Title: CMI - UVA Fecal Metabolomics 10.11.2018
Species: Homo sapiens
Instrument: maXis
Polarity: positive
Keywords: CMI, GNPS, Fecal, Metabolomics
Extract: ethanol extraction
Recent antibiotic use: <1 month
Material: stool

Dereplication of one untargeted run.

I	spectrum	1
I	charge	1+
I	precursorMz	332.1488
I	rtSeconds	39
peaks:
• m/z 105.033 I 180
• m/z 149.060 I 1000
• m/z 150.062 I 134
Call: Diethylene glycol dibenzoate, O=C(OCCOCCOC(=O)c1ccccc1)c1ccccc1; C18H18O5, [M+NH4]+. No standard was run.
Annotated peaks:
- m/z 105.033 C7H5O+ benzoyl
- m/z 149.060 C9H9O2+
Chance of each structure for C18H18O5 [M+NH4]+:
- Diethylene glycol dibenzoate, O=C(OCCOCCOC(=O)c1ccccc1)c1ccccc1, p=97%
- not listed, p=3%

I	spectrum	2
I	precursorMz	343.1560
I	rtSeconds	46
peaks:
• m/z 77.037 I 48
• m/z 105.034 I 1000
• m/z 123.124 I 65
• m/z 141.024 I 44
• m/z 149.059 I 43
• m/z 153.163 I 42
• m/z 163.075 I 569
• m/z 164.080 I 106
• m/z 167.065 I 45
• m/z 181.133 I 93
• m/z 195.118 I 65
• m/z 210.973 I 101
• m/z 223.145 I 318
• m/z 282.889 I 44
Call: Unknown.

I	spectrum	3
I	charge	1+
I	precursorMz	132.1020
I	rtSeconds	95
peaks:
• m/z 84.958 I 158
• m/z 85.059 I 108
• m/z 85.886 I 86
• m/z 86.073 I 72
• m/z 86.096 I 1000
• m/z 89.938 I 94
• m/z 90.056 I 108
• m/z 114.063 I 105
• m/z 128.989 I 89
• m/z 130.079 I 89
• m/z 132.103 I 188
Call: Ion C6H14NO2+, likely [M+H]+ of C6H13NO2; structure open.
Annotated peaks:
- m/z 86.096 C5H12N+
- m/z 90.056 C3H8NO2+
- m/z 132.103 precursor
Chance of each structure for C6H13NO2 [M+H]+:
- Isoleucine, CCC(C)C(N)C(=O)O, p=21%
- Leucine, CC(C)CC(N)C(=O)O, p=6%
- not listed, p=73%

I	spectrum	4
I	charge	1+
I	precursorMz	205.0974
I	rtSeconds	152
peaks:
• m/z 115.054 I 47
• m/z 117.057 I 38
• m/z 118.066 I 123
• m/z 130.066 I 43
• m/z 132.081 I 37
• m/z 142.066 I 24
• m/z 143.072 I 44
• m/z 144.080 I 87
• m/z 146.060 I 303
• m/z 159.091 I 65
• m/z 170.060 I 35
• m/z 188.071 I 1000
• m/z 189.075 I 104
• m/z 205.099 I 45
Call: [M+H]+ of Tryptophan (C11H12N2O2); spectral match. NC(Cc1c[nH]c2ccccc12)C(=O)O Could also be O=C(O)CNCc1c[nH]c2ccccc12.
Annotated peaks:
- m/z 115.054 C9H7+
- m/z 118.066 C8H8N+
- m/z 132.081 C9H10N+
- m/z 142.066 C10H8N+
- m/z 144.080 C10H10N+
- m/z 146.060 C9H8NO+
- m/z 159.091 C10H11N2+
- m/z 170.060 C11H8NO+
- m/z 188.071 C11H10NO2+
- m/z 205.099 precursor

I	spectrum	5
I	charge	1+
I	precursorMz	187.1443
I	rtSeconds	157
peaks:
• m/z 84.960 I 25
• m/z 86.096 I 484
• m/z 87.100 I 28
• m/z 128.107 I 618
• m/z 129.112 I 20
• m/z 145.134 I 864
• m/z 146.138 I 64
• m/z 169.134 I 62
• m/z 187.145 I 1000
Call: N-(5-acetamidopentyl)acetamide, CC(=O)NCCCCCNC(C)=O; C9H18N2O2, [M+H]+. No standard was run.
Annotated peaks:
- m/z 86.096 C5H12N+
- m/z 128.107 C7H14NO+
- m/z 145.134 C7H17N2O+
- m/z 187.145 precursor
Chance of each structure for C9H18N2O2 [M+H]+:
- N-(5-acetamidopentyl)acetamide, CC(=O)NCCCCCNC(C)=O, p=100%
- not listed, p=0%

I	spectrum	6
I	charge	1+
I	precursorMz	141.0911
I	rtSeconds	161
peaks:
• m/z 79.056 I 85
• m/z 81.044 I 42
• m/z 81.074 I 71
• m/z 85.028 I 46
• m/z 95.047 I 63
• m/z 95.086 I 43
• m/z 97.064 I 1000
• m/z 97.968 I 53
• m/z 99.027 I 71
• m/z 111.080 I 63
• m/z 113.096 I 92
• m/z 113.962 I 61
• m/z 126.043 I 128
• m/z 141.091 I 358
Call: The ion is C8H13O2+.
Annotated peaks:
- m/z 85.028 C4H5O2+
- m/z 95.086 C7H11+
- m/z 97.064 C6H9O+
- m/z 111.080 C7H11O+
- m/z 113.096 C7H13O+
- m/z 141.091 precursor

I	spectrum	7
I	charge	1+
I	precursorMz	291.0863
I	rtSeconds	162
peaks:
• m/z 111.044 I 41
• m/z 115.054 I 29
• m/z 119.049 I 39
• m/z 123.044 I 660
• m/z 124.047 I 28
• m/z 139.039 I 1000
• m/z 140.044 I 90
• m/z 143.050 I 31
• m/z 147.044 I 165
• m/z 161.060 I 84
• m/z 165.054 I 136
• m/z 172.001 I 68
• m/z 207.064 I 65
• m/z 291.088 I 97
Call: epicatechin, C15H14O6, [M+H]+, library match (level 2). SMILES C1(c2ccc(O)c(O)c2)Oc2cc(O)cc(O)c2CC1O The isomer 3`,4,4`,5,7-Pentahydroxyflavan (Oc1cc(O)c2c(c1)OC(c1ccc(O)c(O)c1)CC2O) fits about as well.
Annotated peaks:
- m/z 111.044 C6H7O2+
- m/z 115.054 C9H7+
- m/z 119.049 C8H7O+
- m/z 123.044 C7H7O2+
- m/z 139.039 C7H7O3+
- m/z 147.044 C9H7O2+
- m/z 161.060 C10H9O2+
- m/z 165.054 C9H9O3+
- m/z 207.064 C11H11O4+
- m/z 291.088 precursor

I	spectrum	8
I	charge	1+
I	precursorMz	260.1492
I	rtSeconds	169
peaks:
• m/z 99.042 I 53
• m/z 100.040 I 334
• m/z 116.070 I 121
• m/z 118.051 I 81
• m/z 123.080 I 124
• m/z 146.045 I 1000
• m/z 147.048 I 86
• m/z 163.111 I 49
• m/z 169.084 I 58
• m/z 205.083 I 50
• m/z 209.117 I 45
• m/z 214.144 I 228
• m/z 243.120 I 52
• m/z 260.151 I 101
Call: Ion C12H22NO5+, likely [M+H]+ of C12H21NO5; structure open. Class: Carboxylic acids and derivatives.
Annotated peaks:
- m/z 100.040 C4H6NO2+
- m/z 116.070 C5H10NO2+
- m/z 123.080 C8H11O+
- m/z 146.045 C5H8NO4+
- m/z 163.111 C11H15O+
- m/z 214.144 C11H20NO3+
- m/z 260.151 precursor

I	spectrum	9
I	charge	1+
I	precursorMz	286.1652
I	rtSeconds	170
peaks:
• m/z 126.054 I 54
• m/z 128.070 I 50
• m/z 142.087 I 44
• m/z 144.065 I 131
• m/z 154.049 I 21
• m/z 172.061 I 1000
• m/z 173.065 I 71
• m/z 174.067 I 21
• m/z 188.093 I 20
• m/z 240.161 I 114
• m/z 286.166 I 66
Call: Ion C14H24NO5+, likely [M+H]+ of C14H23NO5; structure open. Class: Carboxylic acids and derivatives.
Annotated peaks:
- m/z 126.054 C6H8NO2+
- m/z 128.070 C6H10NO2+
- m/z 144.065 C6H10NO3+
- m/z 172.061 C7H10NO4+
- m/z 286.166 precursor

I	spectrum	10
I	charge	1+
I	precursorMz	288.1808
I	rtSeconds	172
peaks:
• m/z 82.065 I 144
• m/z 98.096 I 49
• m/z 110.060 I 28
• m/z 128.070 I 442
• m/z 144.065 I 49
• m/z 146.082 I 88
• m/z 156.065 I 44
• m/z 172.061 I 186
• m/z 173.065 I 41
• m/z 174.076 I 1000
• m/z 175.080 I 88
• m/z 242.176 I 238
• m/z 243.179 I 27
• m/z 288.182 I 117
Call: Ion C14H26NO5+, likely [M+H]+ of C14H25NO5; structure open.
Annotated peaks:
- m/z 82.065 C5H8N+
- m/z 98.096 C6H12N+
- m/z 128.070 C6H10NO2+
- m/z 144.065 C6H10NO3+
- m/z 146.082 C6H12NO3+
- m/z 156.065 C7H10NO3+
- m/z 172.061 C7H10NO4+
- m/z 174.076 C7H12NO4+
- m/z 288.182 precursor

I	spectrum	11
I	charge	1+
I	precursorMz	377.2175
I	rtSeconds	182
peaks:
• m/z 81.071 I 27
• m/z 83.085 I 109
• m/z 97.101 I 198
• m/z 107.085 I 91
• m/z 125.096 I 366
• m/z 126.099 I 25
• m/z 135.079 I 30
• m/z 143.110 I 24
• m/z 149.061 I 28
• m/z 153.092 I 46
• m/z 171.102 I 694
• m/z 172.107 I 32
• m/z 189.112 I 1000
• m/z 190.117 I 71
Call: The ion is C18H33O8+.
Annotated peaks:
- m/z 83.085 C6H11+
- m/z 97.101 C7H13+
- m/z 107.085 C8H11+
- m/z 125.096 C8H13O+
- m/z 153.092 C9H13O2+
- m/z 171.102 C9H15O3+
- m/z 189.112 C9H17O4+

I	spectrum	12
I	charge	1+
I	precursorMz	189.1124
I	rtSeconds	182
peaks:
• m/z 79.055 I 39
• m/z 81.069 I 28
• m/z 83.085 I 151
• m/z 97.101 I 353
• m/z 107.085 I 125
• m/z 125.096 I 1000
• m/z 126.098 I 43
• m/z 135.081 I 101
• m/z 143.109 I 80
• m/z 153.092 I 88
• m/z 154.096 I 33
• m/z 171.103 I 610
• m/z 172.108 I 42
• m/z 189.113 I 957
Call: C9H16O4, seen as [M+H]+. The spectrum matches Azelaic acid, O=C(O)CCCCCCCC(=O)O (MSI level 2). Lipid shorthand: FA 9:1;O2.
Annotated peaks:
- m/z 83.085 C6H11+
- m/z 97.101 C7H13+
- m/z 107.085 C8H11+
- m/z 125.096 C8H13O+
- m/z 135.081 C9H11O+
- m/z 189.113 precursor

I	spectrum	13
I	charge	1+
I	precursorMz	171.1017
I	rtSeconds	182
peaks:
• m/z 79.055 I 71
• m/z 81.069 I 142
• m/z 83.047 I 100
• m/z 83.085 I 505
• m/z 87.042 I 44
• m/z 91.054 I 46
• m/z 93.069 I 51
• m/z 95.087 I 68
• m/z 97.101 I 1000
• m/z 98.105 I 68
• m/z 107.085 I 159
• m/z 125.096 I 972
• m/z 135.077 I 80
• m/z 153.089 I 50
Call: The ion is C9H15O3+.
Annotated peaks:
- m/z 81.069 C6H9+
- m/z 83.085 C6H11+
- m/z 91.054 C7H7+
- m/z 93.069 C7H9+
- m/z 97.101 C7H13+
- m/z 107.085 C8H11+
- m/z 125.096 C8H13O+
Chance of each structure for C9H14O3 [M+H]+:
- 3-butyl-3-methyloxolane-2,5-dione, CCCCC1(C)CC(=O)OC1=O, p=6%
- 4-butyloxane-2,6-dione, CCCCC1CC(=O)OC(=O)C1, p=4%
- not listed, p=90%

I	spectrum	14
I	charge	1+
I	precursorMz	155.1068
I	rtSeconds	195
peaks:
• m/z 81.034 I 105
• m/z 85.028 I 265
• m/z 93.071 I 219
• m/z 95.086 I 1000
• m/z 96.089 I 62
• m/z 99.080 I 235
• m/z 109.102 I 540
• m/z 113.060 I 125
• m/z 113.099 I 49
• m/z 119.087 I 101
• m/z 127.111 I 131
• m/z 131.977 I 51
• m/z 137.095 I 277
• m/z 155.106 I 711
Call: Ion C9H15O2+, likely [M+H]+ of C9H14O2; structure open.
Annotated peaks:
- m/z 81.034 C5H5O+
- m/z 85.028 C4H5O2+
- m/z 95.086 C7H11+
- m/z 99.080 C6H11O+
- m/z 109.102 C8H13+
- m/z 113.060 C6H9O2+
- m/z 127.111 C8H15O+
- m/z 137.095 C9H13O+
- m/z 155.106 precursor
Chance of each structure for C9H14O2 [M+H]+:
- 5-pent-1-enyloxolan-2-one, CCCC=CC1CCC(=O)O1, p=14%
- 5-(3-methylbut-1-enyl)oxolan-2-one, CC(C)C=CC1CCC(=O)O1, p=4%
- not listed, p=82%

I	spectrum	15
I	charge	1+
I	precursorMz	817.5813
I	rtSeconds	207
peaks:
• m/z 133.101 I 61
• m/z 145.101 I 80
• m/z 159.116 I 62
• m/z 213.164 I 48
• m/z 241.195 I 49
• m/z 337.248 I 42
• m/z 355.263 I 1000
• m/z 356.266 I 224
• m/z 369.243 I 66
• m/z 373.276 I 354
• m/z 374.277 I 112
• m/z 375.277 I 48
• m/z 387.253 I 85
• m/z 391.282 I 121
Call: The ion is C48H81O10+.
Annotated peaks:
- m/z 133.101 C10H13+
- m/z 145.101 C11H13+
- m/z 159.116 C12H15+
- m/z 213.164 C16H21+
- m/z 241.195 C18H25+
- m/z 355.263 C24H35O2+
- m/z 369.243 C24H33O3+
- m/z 387.253 C24H35O4+
Chance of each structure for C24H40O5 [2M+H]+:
- cholic acid, CC(CCC(=O)O)C1CCC2C3C(O)CC4CC(O)CCC4(C)C3CC(O)C12C, p=30%
- not listed, p=70%

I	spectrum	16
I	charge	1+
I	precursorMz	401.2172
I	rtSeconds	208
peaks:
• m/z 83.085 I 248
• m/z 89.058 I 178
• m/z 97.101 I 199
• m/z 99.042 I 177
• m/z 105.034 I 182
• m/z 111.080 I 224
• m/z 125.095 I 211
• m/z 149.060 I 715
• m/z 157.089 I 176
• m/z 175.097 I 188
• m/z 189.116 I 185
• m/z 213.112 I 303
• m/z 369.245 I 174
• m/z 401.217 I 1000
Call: The ion is C20H33O8+.
Annotated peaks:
- m/z 83.085 C6H11+
- m/z 97.101 C7H13+
- m/z 105.034 C7H5O+
- m/z 111.080 C7H11O+
- m/z 125.095 C8H13O+
- m/z 149.060 C9H9O2+
- m/z 175.097 C8H15O4+
- m/z 213.112 C11H17O4+
- m/z 401.217 precursor

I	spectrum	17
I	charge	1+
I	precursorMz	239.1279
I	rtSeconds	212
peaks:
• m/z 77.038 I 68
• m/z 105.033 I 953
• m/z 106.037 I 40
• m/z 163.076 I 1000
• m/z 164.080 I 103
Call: Ion C13H19O4+, likely [M+H]+ of C13H18O4; structure open.
Annotated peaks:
- m/z 77.038 C6H5+
- m/z 105.033 C7H5O+
- m/z 163.076 C10H11O2+
Chance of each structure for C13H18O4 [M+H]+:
- 1-(2-hydroxypropoxy)propan-2-yl benzoate, CC(O)COCC(C)OC(=O)c1ccccc1, p=30%
- 3-(3-hydroxypropoxy)propyl benzoate, O=C(OCCCOCCCO)c1ccccc1, p=12%
- 2-(2-hydroxypropoxy)propyl benzoate, CC(O)COC(C)COC(=O)c1ccccc1, p=6%
- 1-(1-hydroxypropan-2-yloxy)propan-2-yl benzoate, CC(CO)OCC(C)OC(=O)c1ccccc1, p=6%
- 2-(1-hydroxypropan-2-yloxy)propyl benzoate, CC(CO)OC(C)COC(=O)c1ccccc1, p=3%
- not listed, p=43%

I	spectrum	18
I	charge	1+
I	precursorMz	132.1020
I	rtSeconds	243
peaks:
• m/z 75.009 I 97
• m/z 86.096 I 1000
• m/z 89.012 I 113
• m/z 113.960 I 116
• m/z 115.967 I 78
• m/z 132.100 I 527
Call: Ion C6H14NO2+, likely [M+H]+ of C6H13NO2; structure open.
Annotated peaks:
- m/z 86.096 C5H12N+
- m/z 132.100 precursor
Chance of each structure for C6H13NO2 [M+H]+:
- Isoleucine, CCC(C)C(N)C(=O)O, p=30%
- Leucine, CC(C)CC(N)C(=O)O, p=4%
- not listed, p=66%

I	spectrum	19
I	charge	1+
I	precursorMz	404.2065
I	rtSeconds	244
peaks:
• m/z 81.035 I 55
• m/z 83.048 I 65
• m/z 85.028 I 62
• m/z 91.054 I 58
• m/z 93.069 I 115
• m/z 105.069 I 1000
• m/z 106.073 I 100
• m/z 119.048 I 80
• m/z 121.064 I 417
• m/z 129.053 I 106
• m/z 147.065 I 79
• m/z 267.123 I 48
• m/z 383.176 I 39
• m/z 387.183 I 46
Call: Ion C22H30NO6+, likely [M+NH4]+ of C22H26O6; structure open.
Annotated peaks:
- m/z 85.028 C4H5O2+
- m/z 91.054 C7H7+
- m/z 93.069 C7H9+
- m/z 105.069 C8H9+
- m/z 119.048 C8H7O+
- m/z 121.064 C8H9O+
- m/z 147.065 C6H11O4+
Chance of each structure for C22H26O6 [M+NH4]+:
- Cc1ccc(C2OC3COC(c4ccc(C)cc4)OC3C(C(O)CO)O2)cc1, p=47%
- Cc1ccc(C2OCC(C(O)C(O)C3COC(c4ccc(C)cc4)O3)O2)cc1, p=9%
- Cc1ccccc1C1OC2COC(c3ccccc3C)OC2C(C(O)CO)O1, p=4%
- Cc1ccc(C2OCC(C3OC(c4ccc(C)cc4)OC3C(O)CO)O2)cc1, p=3%
- not listed, p=37%

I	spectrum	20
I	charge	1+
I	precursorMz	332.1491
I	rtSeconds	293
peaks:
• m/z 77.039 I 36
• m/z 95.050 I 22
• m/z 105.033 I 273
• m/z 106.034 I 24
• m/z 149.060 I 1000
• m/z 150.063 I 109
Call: Diethylene glycol dibenzoate, O=C(OCCOCCOC(=O)c1ccccc1)c1ccccc1; C18H18O5, [M+NH4]+. No standard was run.
Annotated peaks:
- m/z 105.033 C7H5O+ benzoyl
- m/z 149.060 C9H9O2+
Chance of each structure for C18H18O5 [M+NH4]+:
- Diethylene glycol dibenzoate, O=C(OCCOCCOC(=O)c1ccccc1)c1ccccc1, p=97%
- not listed, p=3%

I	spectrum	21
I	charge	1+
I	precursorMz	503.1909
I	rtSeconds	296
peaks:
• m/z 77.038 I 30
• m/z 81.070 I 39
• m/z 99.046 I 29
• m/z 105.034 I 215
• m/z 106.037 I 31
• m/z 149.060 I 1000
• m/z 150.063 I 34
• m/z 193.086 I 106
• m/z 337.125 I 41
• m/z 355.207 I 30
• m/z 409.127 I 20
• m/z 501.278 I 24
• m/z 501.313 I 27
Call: Ion C26H31O10+, likely [M+H]+ of C26H30O10; structure open.
Annotated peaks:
- m/z 105.034 C7H5O+
- m/z 149.060 C9H9O2+
- m/z 193.086 C11H13O3+
Chance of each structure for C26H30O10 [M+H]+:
- O=C(CCC(=O)OCCOCCOC(=O)c1ccccc1)OCCOCCOC(=O)c1ccccc1 (in silico), p=22%
- not listed, p=78%

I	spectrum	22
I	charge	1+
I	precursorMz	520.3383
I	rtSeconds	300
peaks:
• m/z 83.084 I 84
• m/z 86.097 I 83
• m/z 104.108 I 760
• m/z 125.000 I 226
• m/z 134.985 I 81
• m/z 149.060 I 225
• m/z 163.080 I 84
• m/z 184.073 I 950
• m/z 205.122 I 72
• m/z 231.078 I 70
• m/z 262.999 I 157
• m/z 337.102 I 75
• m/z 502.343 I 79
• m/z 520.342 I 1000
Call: lysophosphatidylcholine; LPC 18:2; C26H50NO7P; [M+H]+.
Annotated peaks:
- m/z 86.097 C5H12N+
- m/z 125.000 C2H6O4P+
- m/z 149.060 C9H9O2+
- m/z 184.073 C5H15NO4P+
- m/z 205.122 C13H17O2+
- m/z 231.078 C10H16O4P+
- m/z 520.342 precursor

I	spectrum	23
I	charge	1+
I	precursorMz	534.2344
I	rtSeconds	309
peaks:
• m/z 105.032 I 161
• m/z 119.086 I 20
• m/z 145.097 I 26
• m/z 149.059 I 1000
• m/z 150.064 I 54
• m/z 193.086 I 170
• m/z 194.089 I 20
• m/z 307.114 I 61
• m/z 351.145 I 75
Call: Ion C27H36NO10+, likely [M+NH4]+ of C27H32O10; structure open. Class: Benzene and substituted derivatives.
Annotated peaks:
- m/z 105.032 C7H5O+
- m/z 149.059 C9H9O2+
- m/z 193.086 C11H13O3+
Chance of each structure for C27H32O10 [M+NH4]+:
- O=C(CCCC(=O)OCCOCCOC(=O)c1ccccc1)OCCOCCOC(=O)c1ccccc1 (in silico), p=20%
- not listed, p=80%

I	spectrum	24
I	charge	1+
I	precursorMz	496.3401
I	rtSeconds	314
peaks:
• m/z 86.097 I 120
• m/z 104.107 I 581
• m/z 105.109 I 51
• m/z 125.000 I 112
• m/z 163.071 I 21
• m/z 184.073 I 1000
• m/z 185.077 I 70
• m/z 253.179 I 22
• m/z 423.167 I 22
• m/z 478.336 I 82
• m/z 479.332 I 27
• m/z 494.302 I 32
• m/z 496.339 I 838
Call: LPC 16:0, C24H50NO7P, [M+H]+; lysophosphatidylcholine by its class-specific fragments.
Annotated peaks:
- m/z 86.097 C5H12N+
- m/z 104.107 C5H14NO+
- m/z 125.000 C2H6O4P+
- m/z 184.073 C5H15NO4P+
- m/z 496.339 precursor

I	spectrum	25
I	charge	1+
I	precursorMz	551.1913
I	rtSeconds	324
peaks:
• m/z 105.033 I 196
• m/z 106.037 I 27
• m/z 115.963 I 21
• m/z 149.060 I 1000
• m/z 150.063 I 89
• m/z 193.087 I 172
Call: The ion is C30H31O10+.
Annotated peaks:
- m/z 105.033 C7H5O+
- m/z 149.060 C9H9O2+

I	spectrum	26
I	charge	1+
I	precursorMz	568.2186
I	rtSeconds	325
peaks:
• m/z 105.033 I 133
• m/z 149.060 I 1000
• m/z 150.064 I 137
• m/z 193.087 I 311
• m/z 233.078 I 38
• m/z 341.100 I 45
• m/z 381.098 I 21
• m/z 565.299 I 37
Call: Ion C30H34NO10+, likely [M+NH4]+ of C30H30O10; structure open.
Annotated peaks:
- m/z 105.033 C7H5O+
- m/z 149.060 C9H9O2+
- m/z 193.087 C11H13O3+
Chance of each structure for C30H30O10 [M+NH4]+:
- O=C(OCCOCCOC(=O)c1ccccc1C(=O)OCCOCCOC(=O)c1ccccc1)c1ccccc1 (in silico), p=19%
- not listed, p=81%

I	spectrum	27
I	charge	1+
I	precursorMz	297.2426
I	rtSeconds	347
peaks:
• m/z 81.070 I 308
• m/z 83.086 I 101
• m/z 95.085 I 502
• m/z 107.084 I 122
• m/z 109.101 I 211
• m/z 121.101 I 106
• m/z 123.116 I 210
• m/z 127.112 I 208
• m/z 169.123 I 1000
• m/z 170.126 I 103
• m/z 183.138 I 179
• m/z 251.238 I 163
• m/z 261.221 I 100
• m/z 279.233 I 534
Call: The ion is C18H33O3+.
Annotated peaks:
- m/z 81.070 C6H9+
- m/z 83.086 C6H11+
- m/z 95.085 C7H11+
- m/z 109.101 C8H13+
- m/z 121.101 C9H13+
- m/z 123.116 C9H15+
- m/z 127.112 C8H15O+
- m/z 169.123 C10H17O2+
- m/z 183.138 C11H19O2+
- m/z 261.221 C18H29O+

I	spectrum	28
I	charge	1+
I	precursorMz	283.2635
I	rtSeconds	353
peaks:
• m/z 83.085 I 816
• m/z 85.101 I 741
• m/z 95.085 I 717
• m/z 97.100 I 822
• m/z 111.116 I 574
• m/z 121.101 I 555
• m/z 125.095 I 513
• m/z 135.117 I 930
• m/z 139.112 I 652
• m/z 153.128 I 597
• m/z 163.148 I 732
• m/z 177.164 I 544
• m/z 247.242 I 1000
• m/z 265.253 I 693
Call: The ion is C18H35O2+.
Annotated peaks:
- m/z 83.085 C6H11+
- m/z 85.101 C6H13+
- m/z 95.085 C7H11+
- m/z 97.100 C7H13+
- m/z 121.101 C9H13+
- m/z 125.095 C8H13O+
- m/z 135.117 C10H15+
- m/z 139.112 C9H15O+
- m/z 153.128 C10H17O+
- m/z 247.242 C18H31+

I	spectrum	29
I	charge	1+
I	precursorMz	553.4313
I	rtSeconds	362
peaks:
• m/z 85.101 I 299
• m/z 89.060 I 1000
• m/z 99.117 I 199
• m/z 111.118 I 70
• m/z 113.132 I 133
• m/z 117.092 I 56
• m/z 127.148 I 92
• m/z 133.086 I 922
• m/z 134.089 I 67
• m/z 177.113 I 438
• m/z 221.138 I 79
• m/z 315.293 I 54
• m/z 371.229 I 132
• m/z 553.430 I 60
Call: Ion C29H61O9+, likely [M+H]+ of C29H60O9; structure open.
Annotated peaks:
- m/z 85.101 C6H13+
- m/z 89.060 C4H9O2+
- m/z 99.117 C7H15+
- m/z 113.132 C8H17+
- m/z 127.148 C9H19+
- m/z 133.086 C6H13O3+
- m/z 221.138 C10H21O5+
- m/z 553.430 precursor
Chance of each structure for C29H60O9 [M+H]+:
- CCCCCCCCCCCCCOCCOCCOCCOCCOCCOCCOCCOCCO, p=36%
- CC(C)CCCCCCCCCCOCCOCCOCCOCCOCCOCCOCCOCCO, p=5%
- not listed, p=59%

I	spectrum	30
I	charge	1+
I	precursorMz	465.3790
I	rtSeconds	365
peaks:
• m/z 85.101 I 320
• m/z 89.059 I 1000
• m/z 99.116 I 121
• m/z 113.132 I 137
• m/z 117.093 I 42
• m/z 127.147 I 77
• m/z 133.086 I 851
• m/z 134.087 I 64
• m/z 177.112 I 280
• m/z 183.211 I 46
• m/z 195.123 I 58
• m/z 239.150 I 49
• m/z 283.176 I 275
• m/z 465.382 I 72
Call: Ion C25H53O7+, likely [M+H]+ of C25H52O7; structure open.
Annotated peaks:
- m/z 85.101 C6H13+
- m/z 99.116 C7H15+
- m/z 113.132 C8H17+
- m/z 127.147 C9H19+
- m/z 183.211 C13H27+
- m/z 195.123 C8H19O5+
- m/z 465.382 precursor
Chance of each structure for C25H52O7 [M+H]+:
- CCCCCCCCCCCCCOCCOCCOCCOCCOCCOCCO, p=30%
- CC(C)CCCCCCCCCCOCCOCCOCCOCCOCCOCCO, p=5%
- not listed, p=65%

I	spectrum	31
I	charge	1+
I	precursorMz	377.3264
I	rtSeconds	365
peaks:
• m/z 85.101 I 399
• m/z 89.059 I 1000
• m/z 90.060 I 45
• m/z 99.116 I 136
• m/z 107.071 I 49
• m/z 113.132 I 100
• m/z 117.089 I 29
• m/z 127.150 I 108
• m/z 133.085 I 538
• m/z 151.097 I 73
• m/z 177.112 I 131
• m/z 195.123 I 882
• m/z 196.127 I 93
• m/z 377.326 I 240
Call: Ion C21H45O5+, likely [M+H]+ of C21H44O5; structure open. Class: Organooxygen compounds.
Annotated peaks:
- m/z 85.101 C6H13+
- m/z 99.116 C7H15+
- m/z 107.071 C4H11O3+
- m/z 113.132 C8H17+
- m/z 151.097 C6H15O4+
- m/z 195.123 C8H19O5+
- m/z 377.326 precursor
Chance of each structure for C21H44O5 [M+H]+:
- 2-[2-[2-(2-tridecoxyethoxy)ethoxy]ethoxy]ethanol, CCCCCCCCCCCCCOCCOCCOCCOCCO, p=43%
- 2-[2-[2-[2-(11-methyldodecoxy)ethoxy]ethoxy]ethoxy]ethanol, CC(C)CCCCCCCCCCOCCOCCOCCOCCO, p=5%
- not listed, p=52%

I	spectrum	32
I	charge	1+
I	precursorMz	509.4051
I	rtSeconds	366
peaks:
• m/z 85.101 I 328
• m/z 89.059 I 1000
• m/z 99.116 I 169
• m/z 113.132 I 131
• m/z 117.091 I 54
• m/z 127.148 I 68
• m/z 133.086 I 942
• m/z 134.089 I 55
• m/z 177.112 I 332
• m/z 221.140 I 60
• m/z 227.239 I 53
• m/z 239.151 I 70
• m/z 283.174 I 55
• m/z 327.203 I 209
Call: Ion C27H57O8+, likely [M+H]+ of C27H56O8; structure open.
Annotated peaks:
- m/z 85.101 C6H13+
- m/z 99.116 C7H15+
- m/z 113.132 C8H17+
- m/z 117.091 C6H13O2+
- m/z 127.148 C9H19+
- m/z 283.174 C12H27O7+
Chance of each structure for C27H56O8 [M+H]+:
- CCCCCCCCCCCCCOCCOCCOCCOCCOCCOCCOCCO, p=13%
- CC(C)CCCCCCCCCCOCCOCCOCCOCCOCCOCCOCCO, p=9%
- not listed, p=78%

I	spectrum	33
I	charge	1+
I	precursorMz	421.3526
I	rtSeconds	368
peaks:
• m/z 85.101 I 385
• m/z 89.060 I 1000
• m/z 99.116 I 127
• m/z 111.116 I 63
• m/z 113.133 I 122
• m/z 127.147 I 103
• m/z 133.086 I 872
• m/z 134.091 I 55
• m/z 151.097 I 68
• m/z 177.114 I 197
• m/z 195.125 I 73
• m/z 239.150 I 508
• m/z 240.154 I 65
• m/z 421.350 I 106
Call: Ion C23H49O6+, likely [M+H]+ of C23H48O6; structure open.
Annotated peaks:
- m/z 85.101 C6H13+
- m/z 99.116 C7H15+
- m/z 113.133 C8H17+
- m/z 127.147 C9H19+
- m/z 151.097 C6H15O4+
- m/z 421.350 precursor
Chance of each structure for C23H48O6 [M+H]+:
- 2-[2-[2-[2-(2-tridecoxyethoxy)ethoxy]ethoxy]ethoxy]ethanol, CCCCCCCCCCCCCOCCOCCOCCOCCOCCO, p=46%
- CC(C)CC(C)CC(C)CC(C)COCCOCCOCCOCCOCCO, p=4%
- CC(C)CC(C)CCCC(C)CCOCCOCCOCCOCCOCCO, p=3%
- not listed, p=47%
